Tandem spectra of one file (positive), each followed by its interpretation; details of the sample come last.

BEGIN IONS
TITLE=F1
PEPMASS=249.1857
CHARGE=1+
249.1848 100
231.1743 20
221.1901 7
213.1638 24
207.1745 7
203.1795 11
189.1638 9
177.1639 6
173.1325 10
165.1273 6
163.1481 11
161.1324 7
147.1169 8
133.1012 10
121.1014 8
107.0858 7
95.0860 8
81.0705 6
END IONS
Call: Ion formula C16H25O2+; adduct and structure open. RT = 583 s.
Annotated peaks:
  81.0705 C6H9+
  95.0860 C7H11+
  107.0858 C8H11+
  133.1012 C10H13+
  147.1169 C11H15+
  161.1324 C12H17+
  163.1481 C12H19+
  165.1273 C11H17O+
  173.1325 C13H17+
  177.1639 C13H21+
  189.1638 C14H21+
  203.1795 C15H23+
  207.1745 C14H23O+
  213.1638 C16H21+
  221.1901 C15H25O+
  231.1743 C16H23O+
  249.1848 precursor

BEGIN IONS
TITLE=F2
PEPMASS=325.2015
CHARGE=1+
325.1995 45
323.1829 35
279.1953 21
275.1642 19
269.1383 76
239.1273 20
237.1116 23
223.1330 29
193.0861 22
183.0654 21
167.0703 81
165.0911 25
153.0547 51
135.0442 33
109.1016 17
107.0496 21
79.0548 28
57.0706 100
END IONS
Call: Ion formula C18H29O5+; adduct and structure open. RT = 579 s.
Annotated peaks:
  57.0706 C4H9+
  79.0548 C6H7+
  107.0496 C7H7O+
  109.1016 C8H13+
  135.0442 C8H7O2+
  153.0547 C8H9O3+
  165.0911 C10H13O2+
  167.0703 C9H11O3+
  183.0654 C9H11O4+
  193.0861 C11H13O3+
  223.1330 C13H19O3+
  237.1116 C13H17O4+
  239.1273 C13H19O4+
  269.1383 C14H21O5+
  275.1642 C17H23O3+
  279.1953 C17H27O3+
  325.1995 precursor

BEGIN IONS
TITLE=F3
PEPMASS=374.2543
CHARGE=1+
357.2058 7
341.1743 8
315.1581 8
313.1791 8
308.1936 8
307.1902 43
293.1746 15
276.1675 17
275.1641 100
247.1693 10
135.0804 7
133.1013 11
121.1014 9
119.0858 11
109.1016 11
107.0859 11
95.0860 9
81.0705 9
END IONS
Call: C19H36NO6+; most likely C19H32O6 as [M+NH4]+. No structure assigned. RT = 578 s.
Annotated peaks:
  81.0705 C6H9+
  95.0860 C7H11+
  107.0859 C8H11+
  109.1016 C8H13+
  119.0858 C9H11+
  133.1013 C10H13+
  135.0804 C9H11O+
  247.1693 C16H23O2+
  275.1641 C17H23O3+
  293.1746 C17H25O4+
  307.1902 C18H27O4+

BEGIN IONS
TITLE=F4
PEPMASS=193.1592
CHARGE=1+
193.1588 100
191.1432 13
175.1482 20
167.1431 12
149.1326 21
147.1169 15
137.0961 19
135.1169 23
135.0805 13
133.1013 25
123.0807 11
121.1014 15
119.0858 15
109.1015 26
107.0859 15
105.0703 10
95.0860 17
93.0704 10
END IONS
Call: Ion formula C13H21O+; adduct and structure open. RT = 578 s.
Annotated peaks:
  93.0704 C7H9+
  95.0860 C7H11+
  105.0703 C8H9+
  107.0859 C8H11+
  109.1015 C8H13+
  119.0858 C9H11+
  123.0807 C8H11O+
  133.1013 C10H13+
  135.0805 C9H11O+
  135.1169 C10H15+
  137.0961 C9H13O+
  147.1169 C11H15+
  149.1326 C11H17+
  167.1431 C11H19O+
  175.1482 C13H19+
  193.1588 precursor

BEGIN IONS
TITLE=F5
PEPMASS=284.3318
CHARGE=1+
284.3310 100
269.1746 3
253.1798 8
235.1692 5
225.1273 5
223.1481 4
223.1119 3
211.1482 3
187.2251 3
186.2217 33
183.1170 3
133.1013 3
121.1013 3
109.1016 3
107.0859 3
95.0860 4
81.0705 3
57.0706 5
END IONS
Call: Ion formula C19H42N+; adduct and structure open. Class: Organonitrogen compounds. RT = 582 s.
Annotated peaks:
  57.0706 C4H9+
  186.2217 C12H28N+
  284.3310 precursor

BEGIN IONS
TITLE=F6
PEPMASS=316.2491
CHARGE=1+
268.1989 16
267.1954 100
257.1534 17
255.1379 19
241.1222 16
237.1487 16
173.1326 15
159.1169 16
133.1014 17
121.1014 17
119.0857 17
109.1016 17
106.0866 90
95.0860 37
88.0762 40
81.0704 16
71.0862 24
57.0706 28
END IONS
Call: Ion formula C17H34NO4+; adduct and structure open. RT = 585 s.
Annotated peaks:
  57.0706 C4H9+
  71.0862 C5H11+
  81.0704 C6H9+
  95.0860 C7H11+
  109.1016 C8H13+
  119.0857 C9H11+
  133.1014 C10H13+
  159.1169 C12H15+
  173.1326 C13H17+
  267.1954 C16H27O3+

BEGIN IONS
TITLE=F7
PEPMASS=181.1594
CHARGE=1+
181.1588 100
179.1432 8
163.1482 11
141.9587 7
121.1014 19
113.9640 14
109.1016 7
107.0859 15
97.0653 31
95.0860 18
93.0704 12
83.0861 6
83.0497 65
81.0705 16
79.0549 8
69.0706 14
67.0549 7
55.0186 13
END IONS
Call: Ion formula C12H21O+; adduct and structure open. RT = 591 s.
Annotated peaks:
  55.0186 C3H3O+
  67.0549 C5H7+
  69.0706 C5H9+
  79.0549 C6H7+
  81.0705 C6H9+
  83.0497 C5H7O+
  83.0861 C6H11+
  93.0704 C7H9+
  95.0860 C7H11+
  97.0653 C6H9O+
  107.0859 C8H11+
  109.1016 C8H13+
  163.1482 C12H19+
  181.1588 precursor

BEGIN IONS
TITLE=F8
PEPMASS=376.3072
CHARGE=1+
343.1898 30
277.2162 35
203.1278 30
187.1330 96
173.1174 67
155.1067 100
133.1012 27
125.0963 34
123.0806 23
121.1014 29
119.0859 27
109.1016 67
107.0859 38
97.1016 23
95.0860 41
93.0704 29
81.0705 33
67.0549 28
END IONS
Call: C20H42NO5+; most likely C20H38O5 as [M+NH4]+. No structure assigned. Class: Fatty Acyls. RT = 592 s.
Annotated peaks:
  67.0549 C5H7+
  81.0705 C6H9+
  93.0704 C7H9+
  95.0860 C7H11+
  97.1016 C7H13+
  107.0859 C8H11+
  109.1016 C8H13+
  119.0859 C9H11+
  123.0806 C8H11O+
  125.0963 C8H13O+
  133.1012 C10H13+
  155.1067 C9H15O2+
  173.1174 C9H17O3+
  187.1330 C10H19O3+
  203.1278 C10H19O4+
  277.2162 C18H29O2+

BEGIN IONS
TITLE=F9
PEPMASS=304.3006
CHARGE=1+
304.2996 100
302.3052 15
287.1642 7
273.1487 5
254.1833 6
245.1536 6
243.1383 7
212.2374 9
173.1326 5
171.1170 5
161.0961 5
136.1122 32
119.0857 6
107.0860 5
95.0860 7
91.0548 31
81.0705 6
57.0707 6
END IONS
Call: Ion formula C21H38N+; adduct and structure open. RT = 584 s.
Annotated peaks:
  57.0707 C4H9+
  81.0705 C6H9+
  91.0548 C7H7+
  95.0860 C7H11+
  107.0860 C8H11+
  119.0857 C9H11+
  136.1122 C9H14N+
  212.2374 C14H30N+
  304.2996 precursor

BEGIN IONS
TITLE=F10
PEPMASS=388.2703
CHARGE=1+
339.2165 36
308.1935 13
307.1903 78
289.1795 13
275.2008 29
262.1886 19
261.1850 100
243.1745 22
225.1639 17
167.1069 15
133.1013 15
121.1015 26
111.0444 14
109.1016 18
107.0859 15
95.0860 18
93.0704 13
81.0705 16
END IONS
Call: C20H38NO6+; most likely C20H34O6 as [M+NH4]+. No structure assigned. RT = 581 s.
Annotated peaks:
  81.0705 C6H9+
  93.0704 C7H9+
  95.0860 C7H11+
  107.0859 C8H11+
  109.1016 C8H13+
  111.0444 C6H7O2+
  133.1013 C10H13+
  167.1069 C10H15O2+
  225.1639 C17H21+
  243.1745 C17H23O+
  261.1850 C17H25O2+
  275.2008 C18H27O2+
  289.1795 C18H25O3+
  307.1903 C18H27O4+
  339.2165 C19H31O5+

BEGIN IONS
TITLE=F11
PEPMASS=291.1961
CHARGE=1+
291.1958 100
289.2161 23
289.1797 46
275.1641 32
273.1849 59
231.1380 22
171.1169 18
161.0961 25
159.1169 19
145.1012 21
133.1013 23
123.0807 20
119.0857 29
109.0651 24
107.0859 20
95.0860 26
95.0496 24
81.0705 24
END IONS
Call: Ion formula C18H27O3+; adduct and structure open. RT = 578 s.
Annotated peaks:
  81.0705 C6H9+
  95.0496 C6H7O+
  95.0860 C7H11+
  107.0859 C8H11+
  109.0651 C7H9O+
  119.0857 C9H11+
  123.0807 C8H11O+
  133.1013 C10H13+
  145.1012 C11H13+
  159.1169 C12H15+
  161.0961 C11H13O+
  171.1169 C13H15+
  231.1380 C15H19O2+
  273.1849 C18H25O2+
  275.1641 C17H23O3+
  291.1958 precursor

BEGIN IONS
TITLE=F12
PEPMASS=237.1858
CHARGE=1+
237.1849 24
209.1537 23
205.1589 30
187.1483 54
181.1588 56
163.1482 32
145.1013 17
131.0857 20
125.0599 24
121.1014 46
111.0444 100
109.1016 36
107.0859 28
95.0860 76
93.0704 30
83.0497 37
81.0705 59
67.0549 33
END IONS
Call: Ion formula C15H25O2+; adduct and structure open. RT = 590 s.
Annotated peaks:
  67.0549 C5H7+
  81.0705 C6H9+
  83.0497 C5H7O+
  93.0704 C7H9+
  95.0860 C7H11+
  107.0859 C8H11+
  109.1016 C8H13+
  111.0444 C6H7O2+
  125.0599 C7H9O2+
  163.1482 C12H19+
  181.1588 C12H21O+
  187.1483 C14H19+
  205.1589 C14H21O+
  209.1537 C13H21O2+
  237.1849 precursor

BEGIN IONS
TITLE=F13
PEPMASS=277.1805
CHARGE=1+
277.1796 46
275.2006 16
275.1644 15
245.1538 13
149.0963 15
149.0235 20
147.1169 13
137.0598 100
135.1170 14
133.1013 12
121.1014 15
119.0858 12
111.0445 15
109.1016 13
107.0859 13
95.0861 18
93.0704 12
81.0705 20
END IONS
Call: Ion formula C17H25O3+; adduct and structure open. RT = 593 s.
Annotated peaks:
  81.0705 C6H9+
  93.0704 C7H9+
  95.0861 C7H11+
  107.0859 C8H11+
  109.1016 C8H13+
  111.0445 C6H7O2+
  119.0858 C9H11+
  133.1013 C10H13+
  135.1170 C10H15+
  137.0598 C8H9O2+
  147.1169 C11H15+
  149.0235 C8H5O3+
  149.0963 C10H13O+
  245.1538 C16H21O2+
  277.1796 precursor

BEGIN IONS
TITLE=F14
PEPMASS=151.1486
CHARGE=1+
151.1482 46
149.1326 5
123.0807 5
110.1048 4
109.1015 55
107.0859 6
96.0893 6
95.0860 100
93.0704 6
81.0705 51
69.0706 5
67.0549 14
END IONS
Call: Ion formula C11H19+; adduct and structure open. RT = 582 s.
Annotated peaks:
  67.0549 C5H7+
  69.0706 C5H9+
  81.0705 C6H9+
  93.0704 C7H9+
  95.0860 C7H11+
  107.0859 C8H11+
  109.1015 C8H13+
  151.1482 precursor

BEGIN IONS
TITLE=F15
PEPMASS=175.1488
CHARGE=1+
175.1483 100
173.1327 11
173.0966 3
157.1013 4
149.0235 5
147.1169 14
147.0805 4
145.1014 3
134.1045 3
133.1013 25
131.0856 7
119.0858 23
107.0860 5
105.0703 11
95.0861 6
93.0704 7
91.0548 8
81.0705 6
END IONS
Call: Ion formula C13H19+; adduct and structure open. RT = 588 s.
Annotated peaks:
  81.0705 C6H9+
  91.0548 C7H7+
  93.0704 C7H9+
  95.0861 C7H11+
  105.0703 C8H9+
  107.0860 C8H11+
  119.0858 C9H11+
  131.0856 C10H11+
  133.1013 C10H13+
  145.1014 C11H13+
  147.1169 C11H15+
  175.1483 precursor
Structure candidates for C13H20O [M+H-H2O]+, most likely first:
  2,5,5-trimethyl-1,3,6,7-tetrahydronaphthalen-2-ol, CC1(O)CC=C2C(=CCCC2(C)C)C1: 0.12
  CC1=CC2=CC(O)CC(C)(C)C2CC1 (in silico): 0.03
  other: 0.85

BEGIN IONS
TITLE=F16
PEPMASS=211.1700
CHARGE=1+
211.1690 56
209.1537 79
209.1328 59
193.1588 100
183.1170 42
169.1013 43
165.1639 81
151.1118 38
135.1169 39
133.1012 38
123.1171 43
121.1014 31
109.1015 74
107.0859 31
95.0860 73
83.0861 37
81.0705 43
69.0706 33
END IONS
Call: Ion formula C13H23O2+; adduct and structure open. RT = 585 s.
Annotated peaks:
  69.0706 C5H9+
  81.0705 C6H9+
  83.0861 C6H11+
  95.0860 C7H11+
  107.0859 C8H11+
  109.1015 C8H13+
  123.1171 C9H15+
  133.1012 C10H13+
  135.1169 C10H15+
  151.1118 C10H15O+
  165.1639 C12H21+
  193.1588 C13H21O+
  211.1690 precursor

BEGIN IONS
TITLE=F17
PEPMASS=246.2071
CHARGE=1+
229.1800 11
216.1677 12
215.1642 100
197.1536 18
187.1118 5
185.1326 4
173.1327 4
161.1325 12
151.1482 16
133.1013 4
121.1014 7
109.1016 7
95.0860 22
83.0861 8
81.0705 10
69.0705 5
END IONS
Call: Ion formula C13H28NO3+; adduct and structure open. RT = 582 s.
Annotated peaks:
  69.0705 C5H9+
  81.0705 C6H9+
  83.0861 C6H11+
  95.0860 C7H11+
  109.1016 C8H13+
  133.1013 C10H13+
  151.1482 C11H19+
  161.1325 C12H17+
  197.1536 C12H21O2+
  215.1642 C12H23O3+
  229.1800 C13H25O3+

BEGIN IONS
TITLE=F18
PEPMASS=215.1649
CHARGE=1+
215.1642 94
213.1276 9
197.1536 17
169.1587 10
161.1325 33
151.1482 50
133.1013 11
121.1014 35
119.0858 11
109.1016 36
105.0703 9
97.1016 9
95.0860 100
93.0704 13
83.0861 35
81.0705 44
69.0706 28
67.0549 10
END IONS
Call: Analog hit: Dodecanedioic acid | O=C(O)CCCCCCCCCCC(=O)O | [M+H-H2O]+ | delta +2.0157 | +H2. (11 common, 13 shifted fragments) Ion formula C12H23O3+. The scaffold is a hypothesis. Co-elutes with F17, which gives this ion as a fragment: possibly formed in the source. RT = 582 s.
Annotated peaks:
  67.0549 C5H7+
  69.0706 C5H9+
  81.0705 C6H9+
  83.0861 C6H11+
  93.0704 C7H9+
  95.0860 C7H11+
  97.1016 C7H13+
  105.0703 C8H9+
  109.1016 C8H13+
  119.0858 C9H11+
  133.1013 C10H13+
  151.1482 C11H19+
  161.1325 C12H17+
  169.1587 C11H21O+
  215.1642 precursor

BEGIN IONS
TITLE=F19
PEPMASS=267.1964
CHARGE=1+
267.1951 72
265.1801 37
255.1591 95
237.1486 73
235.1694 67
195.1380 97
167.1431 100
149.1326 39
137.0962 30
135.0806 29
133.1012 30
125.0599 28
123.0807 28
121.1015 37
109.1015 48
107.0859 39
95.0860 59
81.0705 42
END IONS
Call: Ion formula C16H27O3+; adduct and structure open. RT = 580 s.
Annotated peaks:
  81.0705 C6H9+
  95.0860 C7H11+
  107.0859 C8H11+
  109.1015 C8H13+
  123.0807 C8H11O+
  125.0599 C7H9O2+
  133.1012 C10H13+
  135.0806 C9H11O+
  137.0962 C9H13O+
  149.1326 C11H17+
  167.1431 C11H19O+
  195.1380 C12H19O2+
  235.1694 C15H23O2+
  237.1486 C14H21O3+
  267.1951 precursor

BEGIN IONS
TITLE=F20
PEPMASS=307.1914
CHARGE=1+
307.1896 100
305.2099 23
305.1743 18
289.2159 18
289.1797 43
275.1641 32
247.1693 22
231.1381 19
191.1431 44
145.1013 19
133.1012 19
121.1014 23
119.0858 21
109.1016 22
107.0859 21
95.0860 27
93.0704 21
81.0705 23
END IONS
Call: Ion formula C18H27O4+; adduct and structure open. RT = 585 s.
Annotated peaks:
  81.0705 C6H9+
  93.0704 C7H9+
  95.0860 C7H11+
  107.0859 C8H11+
  109.1016 C8H13+
  119.0858 C9H11+
  133.1012 C10H13+
  145.1013 C11H13+
  191.1431 C13H19O+
  231.1381 C15H19O2+
  247.1693 C16H23O2+
  275.1641 C17H23O3+
  289.1797 C18H25O3+
  307.1896 precursor

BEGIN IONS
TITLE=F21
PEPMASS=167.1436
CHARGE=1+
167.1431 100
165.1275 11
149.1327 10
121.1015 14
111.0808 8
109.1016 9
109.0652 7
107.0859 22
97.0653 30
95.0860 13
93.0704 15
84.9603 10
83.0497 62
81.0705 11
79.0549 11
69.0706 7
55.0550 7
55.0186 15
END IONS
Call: Ion formula C11H19O+; adduct and structure open. May be an in-source fragment of F19. RT = 580 s.
Annotated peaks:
  55.0186 C3H3O+
  55.0550 C4H7+
  69.0706 C5H9+
  79.0549 C6H7+
  81.0705 C6H9+
  83.0497 C5H7O+
  93.0704 C7H9+
  95.0860 C7H11+
  97.0653 C6H9O+
  107.0859 C8H11+
  109.0652 C7H9O+
  109.1016 C8H13+
  111.0808 C7H11O+
  149.1327 C11H17+
  167.1431 precursor

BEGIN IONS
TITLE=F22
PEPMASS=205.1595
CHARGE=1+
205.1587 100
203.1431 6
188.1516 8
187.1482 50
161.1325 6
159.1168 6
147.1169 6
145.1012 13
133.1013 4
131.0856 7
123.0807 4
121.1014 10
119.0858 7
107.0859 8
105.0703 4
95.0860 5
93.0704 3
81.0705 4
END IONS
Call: Ion formula C14H21O+; adduct and structure open. RT = 590 s.
Annotated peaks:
  81.0705 C6H9+
  93.0704 C7H9+
  95.0860 C7H11+
  105.0703 C8H9+
  107.0859 C8H11+
  119.0858 C9H11+
  123.0807 C8H11O+
  131.0856 C10H11+
  133.1013 C10H13+
  145.1012 C11H13+
  147.1169 C11H15+
  159.1168 C12H15+
  161.1325 C12H17+
  187.1482 C14H19+
  205.1587 precursor

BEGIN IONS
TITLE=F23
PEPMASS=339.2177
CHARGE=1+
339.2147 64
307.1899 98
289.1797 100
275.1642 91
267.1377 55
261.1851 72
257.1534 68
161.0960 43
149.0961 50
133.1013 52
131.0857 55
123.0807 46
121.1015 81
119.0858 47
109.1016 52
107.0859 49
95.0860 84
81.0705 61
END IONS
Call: Ion formula C19H31O5+; adduct and structure open. RT = 581 s.
Annotated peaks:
  81.0705 C6H9+
  95.0860 C7H11+
  107.0859 C8H11+
  109.1016 C8H13+
  119.0858 C9H11+
  123.0807 C8H11O+
  131.0857 C10H11+
  133.1013 C10H13+
  149.0961 C10H13O+
  161.0960 C11H13O+
  257.1534 C17H21O2+
  261.1851 C17H25O2+
  275.1642 C17H23O3+
  289.1797 C18H25O3+
  307.1899 C18H27O4+
  339.2147 precursor

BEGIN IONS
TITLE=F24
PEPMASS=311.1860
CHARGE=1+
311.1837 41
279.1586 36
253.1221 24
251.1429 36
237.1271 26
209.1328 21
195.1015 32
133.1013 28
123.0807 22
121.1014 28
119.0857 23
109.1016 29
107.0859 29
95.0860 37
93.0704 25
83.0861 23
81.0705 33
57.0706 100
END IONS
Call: Ion formula C17H27O5+; adduct and structure open. This ion alone may not settle the call. RT = 584 s.
Annotated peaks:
  57.0706 C4H9+
  81.0705 C6H9+
  83.0861 C6H11+
  93.0704 C7H9+
  95.0860 C7H11+
  107.0859 C8H11+
  109.1016 C8H13+
  119.0857 C9H11+
  123.0807 C8H11O+
  133.1013 C10H13+
  195.1015 C11H15O3+
  209.1328 C16H17+
  279.1586 C16H23O4+
  311.1837 precursor

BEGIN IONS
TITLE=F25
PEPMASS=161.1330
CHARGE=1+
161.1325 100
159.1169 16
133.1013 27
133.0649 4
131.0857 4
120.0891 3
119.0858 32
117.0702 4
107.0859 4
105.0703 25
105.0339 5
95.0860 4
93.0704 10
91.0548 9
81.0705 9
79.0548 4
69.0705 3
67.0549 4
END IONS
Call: Ion formula C12H17+; adduct and structure open. RT = 582 s.
Annotated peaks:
  67.0549 C5H7+
  69.0705 C5H9+
  79.0548 C6H7+
  81.0705 C6H9+
  91.0548 C7H7+
  93.0704 C7H9+
  95.0860 C7H11+
  105.0703 C8H9+
  107.0859 C8H11+
  117.0702 C9H9+
  119.0858 C9H11+
  131.0857 C10H11+
  133.1013 C10H13+
  161.1325 precursor

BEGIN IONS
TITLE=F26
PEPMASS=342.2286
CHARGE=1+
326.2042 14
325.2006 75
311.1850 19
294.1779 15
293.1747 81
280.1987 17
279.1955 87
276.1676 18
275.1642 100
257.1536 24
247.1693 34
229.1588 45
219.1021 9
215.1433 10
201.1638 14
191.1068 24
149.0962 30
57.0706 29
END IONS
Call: C18H32NO5+; most likely C18H28O5 as [M+NH4]+. No structure assigned. RT = 591 s.
Annotated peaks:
  57.0706 C4H9+
  149.0962 C10H13O+
  201.1638 C15H21+
  215.1433 C15H19O+
  229.1588 C16H21O+
  247.1693 C16H23O2+
  257.1536 C17H21O2+
  275.1642 C17H23O3+
  279.1955 C17H27O3+
  293.1747 C17H25O4+
  311.1850 C17H27O5+
  325.2006 C18H29O5+

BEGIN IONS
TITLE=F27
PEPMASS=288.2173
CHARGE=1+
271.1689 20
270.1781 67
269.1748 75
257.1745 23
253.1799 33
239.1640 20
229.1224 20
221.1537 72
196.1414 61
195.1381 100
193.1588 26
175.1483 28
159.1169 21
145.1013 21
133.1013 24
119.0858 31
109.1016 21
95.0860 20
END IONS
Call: C15H30NO4+; most likely C15H26O4 as [M+NH4]+. No structure assigned. RT = 578 s.
Annotated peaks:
  95.0860 C7H11+
  109.1016 C8H13+
  119.0858 C9H11+
  133.1013 C10H13+
  145.1013 C11H13+
  159.1169 C12H15+
  175.1483 C13H19+
  193.1588 C13H21O+
  195.1381 C12H19O2+
  221.1537 C14H21O2+
  239.1640 C14H23O3+
  253.1799 C15H25O3+
  257.1745 C14H25O4+

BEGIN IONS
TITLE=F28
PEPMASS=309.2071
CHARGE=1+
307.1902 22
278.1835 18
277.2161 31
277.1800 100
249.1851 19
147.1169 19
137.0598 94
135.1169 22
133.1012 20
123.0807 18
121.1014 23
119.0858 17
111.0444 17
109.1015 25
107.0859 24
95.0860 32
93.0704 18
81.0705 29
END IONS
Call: Ion formula C18H29O4+; adduct and structure open. RT = 593 s.
Annotated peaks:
  81.0705 C6H9+
  93.0704 C7H9+
  95.0860 C7H11+
  107.0859 C8H11+
  109.1015 C8H13+
  111.0444 C6H7O2+
  119.0858 C9H11+
  123.0807 C8H11O+
  133.1012 C10H13+
  135.1169 C10H15+
  137.0598 C8H9O2+
  147.1169 C11H15+
  249.1851 C16H25O2+
  277.1800 C17H25O3+

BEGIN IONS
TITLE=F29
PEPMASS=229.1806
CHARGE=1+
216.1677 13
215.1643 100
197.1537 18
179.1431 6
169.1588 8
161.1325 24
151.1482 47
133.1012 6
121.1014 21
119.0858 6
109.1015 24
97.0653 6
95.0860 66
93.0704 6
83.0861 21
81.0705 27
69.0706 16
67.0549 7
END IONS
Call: C13H25O3+; most likely C13H24O3 as [M+H]+. No structure assigned. Class: Fatty Acyls. RT = 582 s.
Annotated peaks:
  67.0549 C5H7+
  69.0706 C5H9+
  81.0705 C6H9+
  83.0861 C6H11+
  93.0704 C7H9+
  95.0860 C7H11+
  97.0653 C6H9O+
  109.1015 C8H13+
  119.0858 C9H11+
  133.1012 C10H13+
  151.1482 C11H19+
  161.1325 C12H17+
  169.1588 C11H21O+
  179.1431 C12H19O+
  197.1537 C12H21O2+
  215.1643 C12H23O3+

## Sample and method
Listed for the study as a whole: Synechococcus, environmental samples
Instrument: Q Exactive HF-X
Preparation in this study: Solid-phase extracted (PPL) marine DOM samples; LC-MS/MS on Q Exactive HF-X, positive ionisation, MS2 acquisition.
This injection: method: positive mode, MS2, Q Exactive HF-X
Title: DOM Interlab-LCMS 2021 - lab 18
